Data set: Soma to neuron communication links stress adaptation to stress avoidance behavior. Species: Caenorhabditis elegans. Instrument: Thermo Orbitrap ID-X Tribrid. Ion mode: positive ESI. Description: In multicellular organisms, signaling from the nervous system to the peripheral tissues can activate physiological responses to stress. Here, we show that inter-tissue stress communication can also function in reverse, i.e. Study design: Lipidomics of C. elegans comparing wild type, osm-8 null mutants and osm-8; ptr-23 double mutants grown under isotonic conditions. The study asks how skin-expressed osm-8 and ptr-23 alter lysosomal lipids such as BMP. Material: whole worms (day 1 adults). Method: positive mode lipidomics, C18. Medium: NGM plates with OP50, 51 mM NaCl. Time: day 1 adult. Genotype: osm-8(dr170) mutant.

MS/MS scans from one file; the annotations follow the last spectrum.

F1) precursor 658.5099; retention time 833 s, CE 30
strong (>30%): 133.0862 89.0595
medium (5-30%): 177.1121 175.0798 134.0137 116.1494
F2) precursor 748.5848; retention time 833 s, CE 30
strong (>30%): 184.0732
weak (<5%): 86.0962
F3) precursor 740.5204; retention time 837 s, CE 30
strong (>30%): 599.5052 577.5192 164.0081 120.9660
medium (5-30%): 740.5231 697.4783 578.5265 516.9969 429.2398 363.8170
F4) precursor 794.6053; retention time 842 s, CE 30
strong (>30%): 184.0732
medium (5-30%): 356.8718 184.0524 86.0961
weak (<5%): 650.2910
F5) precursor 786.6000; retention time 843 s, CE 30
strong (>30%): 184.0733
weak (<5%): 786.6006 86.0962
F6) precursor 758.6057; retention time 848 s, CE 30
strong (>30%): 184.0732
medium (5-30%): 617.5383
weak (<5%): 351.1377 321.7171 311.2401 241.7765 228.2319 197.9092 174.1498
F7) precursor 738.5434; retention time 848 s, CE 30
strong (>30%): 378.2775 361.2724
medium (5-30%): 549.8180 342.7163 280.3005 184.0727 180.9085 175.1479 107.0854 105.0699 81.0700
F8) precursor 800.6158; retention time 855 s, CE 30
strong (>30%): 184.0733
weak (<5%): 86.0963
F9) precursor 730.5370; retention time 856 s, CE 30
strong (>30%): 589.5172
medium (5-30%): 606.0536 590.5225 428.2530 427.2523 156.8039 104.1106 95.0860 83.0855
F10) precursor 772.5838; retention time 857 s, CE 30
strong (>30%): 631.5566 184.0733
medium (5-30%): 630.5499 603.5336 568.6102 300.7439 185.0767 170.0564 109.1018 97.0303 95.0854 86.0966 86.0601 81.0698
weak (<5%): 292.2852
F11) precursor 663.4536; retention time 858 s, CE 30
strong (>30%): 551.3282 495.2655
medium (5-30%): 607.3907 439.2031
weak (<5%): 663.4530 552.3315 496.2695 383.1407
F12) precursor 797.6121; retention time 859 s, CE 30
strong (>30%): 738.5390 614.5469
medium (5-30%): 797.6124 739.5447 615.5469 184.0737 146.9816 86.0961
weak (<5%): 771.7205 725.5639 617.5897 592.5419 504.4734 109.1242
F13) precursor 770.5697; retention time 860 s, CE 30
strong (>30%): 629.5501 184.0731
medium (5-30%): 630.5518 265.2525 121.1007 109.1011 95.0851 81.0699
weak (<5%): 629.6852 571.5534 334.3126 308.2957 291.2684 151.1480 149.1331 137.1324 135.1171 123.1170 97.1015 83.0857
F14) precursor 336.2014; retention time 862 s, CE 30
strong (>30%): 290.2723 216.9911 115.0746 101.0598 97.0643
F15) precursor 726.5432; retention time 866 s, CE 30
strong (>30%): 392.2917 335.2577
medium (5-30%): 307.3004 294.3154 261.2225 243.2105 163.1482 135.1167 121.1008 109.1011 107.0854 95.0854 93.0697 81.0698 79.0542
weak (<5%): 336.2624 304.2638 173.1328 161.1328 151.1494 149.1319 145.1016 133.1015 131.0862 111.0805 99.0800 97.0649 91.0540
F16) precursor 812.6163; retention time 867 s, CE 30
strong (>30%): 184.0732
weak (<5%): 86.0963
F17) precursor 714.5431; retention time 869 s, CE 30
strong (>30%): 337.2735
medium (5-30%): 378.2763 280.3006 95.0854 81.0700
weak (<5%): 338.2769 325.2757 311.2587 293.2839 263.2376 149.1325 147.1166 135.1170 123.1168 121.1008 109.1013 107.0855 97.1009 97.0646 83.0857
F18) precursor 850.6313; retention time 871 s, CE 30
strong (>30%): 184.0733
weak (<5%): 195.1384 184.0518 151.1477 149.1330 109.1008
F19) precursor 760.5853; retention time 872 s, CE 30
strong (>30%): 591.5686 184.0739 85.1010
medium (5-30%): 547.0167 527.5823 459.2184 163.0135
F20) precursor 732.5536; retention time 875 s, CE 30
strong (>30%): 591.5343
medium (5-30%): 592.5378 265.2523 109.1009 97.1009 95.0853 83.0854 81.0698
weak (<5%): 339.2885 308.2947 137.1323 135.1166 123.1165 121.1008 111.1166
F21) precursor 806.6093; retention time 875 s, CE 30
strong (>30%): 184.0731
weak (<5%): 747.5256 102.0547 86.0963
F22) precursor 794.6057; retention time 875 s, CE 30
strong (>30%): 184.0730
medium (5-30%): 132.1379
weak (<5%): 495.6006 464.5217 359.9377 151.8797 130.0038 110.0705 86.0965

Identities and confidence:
F1 (658.5099): Likely formula C33H68O11 ([M+NH4]+, ion C33H72NO11+).
Peak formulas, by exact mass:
177.1121 = C8H17O4+
133.0862 = C6H13O3+
89.0595 = C4H9O2+
Chance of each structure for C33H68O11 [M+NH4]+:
C13-Alcohol-10-ethoxylate, CCCCCCCCCCCCCOCCOCCOCCOCCOCCOCCOCCOCCOCCOCCO: 0.30
CC(C)CCCCCCCCCCOCCOCCOCCOCCOCCOCCOCCOCCOCCOCCO: 0.04
none of these: 0.66
F2 (748.5848): Likely formula C41H82NO8P ([M+H]+, ion C41H83NO8P+).
Peak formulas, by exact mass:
184.0732 = C5H15NO4P+
F3 (740.5204): Likely formula C39H76NO8P ([M+Na]+, ion C39H76NNaO8P+). Class: Glycerophospholipids.
Peak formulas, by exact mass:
740.5231 = C39H76NNaO8P+ (precursor)
697.4783 = C37H71NaO8P+ loss of C2H5N
577.5192 = C37H69O4+
429.2398 = C22H38O6P+
164.0081 = C2H8NNaO4P+
F4 (794.6053): [M+H]+ of PC O-38:5, C46H84NO7P (rule-based lipid annotation).
Peak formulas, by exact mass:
184.0732 = C5H15NO4P+
86.0961 = C5H12N+
F5 (786.6000): Ion formula C44H85NO8P+; adduct and structure open.
Peak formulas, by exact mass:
786.6006 = C44H85NO8P+ (precursor)
184.0733 = C5H15NO4P+
F6 (758.6057): Ion formula C43H85NO7P+; adduct and structure open.
Peak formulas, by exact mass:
184.0732 = C5H15NO4P+
F7 (738.5434): Ion formula C42H77NO7P+; adduct and structure open. Class: Glycerophospholipids.
Peak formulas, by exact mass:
378.2775 = C26H36NO+
361.2724 = C23H37O3+
184.0727 = C5H15NO4P+
175.1479 = C13H19+
107.0854 = C8H11+
105.0699 = C8H9+
81.0700 = C6H9+
F8 (800.6158): Likely formula C45H86NO8P ([M+H]+, ion C45H87NO8P+).
Peak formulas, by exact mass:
184.0733 = C5H15NO4P+
F9 (730.5370): phosphatidylethanolamine; PE 35:2; C40H76NO8P; [M+H]+.
Peak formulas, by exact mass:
589.5172 = C38H69O4+
95.0860 = C7H11+
83.0855 = C6H11+
F10 (772.5838): Ion formula C43H83NO8P+; adduct and structure open.
Peak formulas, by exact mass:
603.5336 = C39H71O4+
184.0733 = C5H15NO4P+
109.1018 = C8H13+
95.0854 = C7H11+
86.0966 = C5H12N+
86.0601 = C4H8NO+
81.0698 = C6H9+
F11 (663.4536): Level 2: Tris(2,4-di-tert-butylphenyl)phosphate | C42H63O4P | [M+H]+ | CC(C)(C)c1ccc(OP(=O)(Oc2ccc(C(C)(C)C)cc2C(C)(C)C)Oc2ccc(C(C)(C)C)cc2C(C)(C)C)c(C(C)(C)C)c1.
Peak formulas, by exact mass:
663.4530 = C42H64O4P+ (precursor)
607.3907 = C38H56O4P+ loss of C4H8
551.3282 = C34H48O4P+
495.2655 = C30H40O4P+
439.2031 = C26H32O4P+
383.1407 = C22H24O4P+
F12 (797.6121): Likely formula C43H87N2O7P ([M+Na]+, ion C43H87N2NaO7P+).
Peak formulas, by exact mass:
797.6124 = C43H87N2NaO7P+ (precursor)
738.5390 = C40H78NNaO7P+ loss of C3H9N
614.5469 = C38H73NNaO3+
146.9816 = C2H5NaO4P+
86.0961 = C5H12N+
F13 (770.5697): Ion formula C43H81NO8P+; adduct and structure open.
Peak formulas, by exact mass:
629.5501 = C41H73O4+
291.2684 = C20H35O+
265.2525 = C18H33O+
184.0731 = C5H15NO4P+
135.1171 = C10H15+
123.1170 = C9H15+
121.1007 = C9H13+
109.1011 = C8H13+
95.0851 = C7H11+
81.0699 = C6H9+
F14 (336.2014): Ion formula C15H30NO7+; adduct and structure open. This ion alone may not settle the call.
Peak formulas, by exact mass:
115.0746 = C6H11O2+
101.0598 = C5H9O2+
97.0643 = C6H9O+
F15 (726.5432): Ion formula C41H77NO7P+; adduct and structure open.
Peak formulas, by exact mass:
392.2917 = C20H43NO4P+
335.2577 = C21H35O3+
294.3154 = C20H40N+
243.2105 = C18H27+
173.1328 = C13H17+
163.1482 = C12H19+
149.1319 = C11H17+
145.1016 = C11H13+
135.1167 = C10H15+
133.1015 = C10H13+
131.0862 = C10H11+
121.1008 = C9H13+
109.1011 = C8H13+
107.0854 = C8H11+
97.0649 = C6H9O+
95.0854 = C7H11+
93.0697 = C7H9+
81.0698 = C6H9+
79.0542 = C6H7+
F16 (812.6163): [M+H]+ of PC 38:3, C46H86NO8P.
Peak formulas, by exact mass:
184.0732 = C5H15NO4P+
F17 (714.5431): Ion formula C40H77NO7P+; adduct and structure open.
Peak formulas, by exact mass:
378.2763 = C19H41NO4P+
337.2735 = C21H37O3+
135.1170 = C10H15+
123.1168 = C9H15+
109.1013 = C8H13+
97.1009 = C7H13+
95.0854 = C7H11+
83.0857 = C6H11+
81.0700 = C6H9+
F18 (850.6313): Ion formula C49H89NO8P+; adduct and structure open.
Peak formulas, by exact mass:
184.0733 = C5H15NO4P+
F19 (760.5853): phosphatidylcholine; PC 34:1; C42H82NO8P; [M+H]+.
Peak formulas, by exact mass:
591.5686 = C39H75O3+
184.0739 = C5H15NO4P+
85.1010 = C6H13+
F20 (732.5536): [M+H]+ of PE 35:1, C40H78NO8P (rule-based lipid annotation).
Peak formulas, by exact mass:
591.5343 = C38H71O4+
265.2523 = C18H33O+
123.1165 = C9H15+
109.1009 = C8H13+
97.1009 = C7H13+
95.0853 = C7H11+
83.0854 = C6H11+
81.0698 = C6H9+
F21 (806.6093): Likely formula C47H84NO7P ([M+H]+, ion C47H85NO7P+).
Peak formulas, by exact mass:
184.0731 = C5H15NO4P+
F22 (794.6057): ether phosphatidylcholine; PC O-38:5; C46H84NO7P; [M+H]+. Sum composition; the individual chains are not resolved.
Peak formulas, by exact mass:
184.0730 = C5H15NO4P+
132.1379 = C7H18NO+
86.0965 = C5H12N+
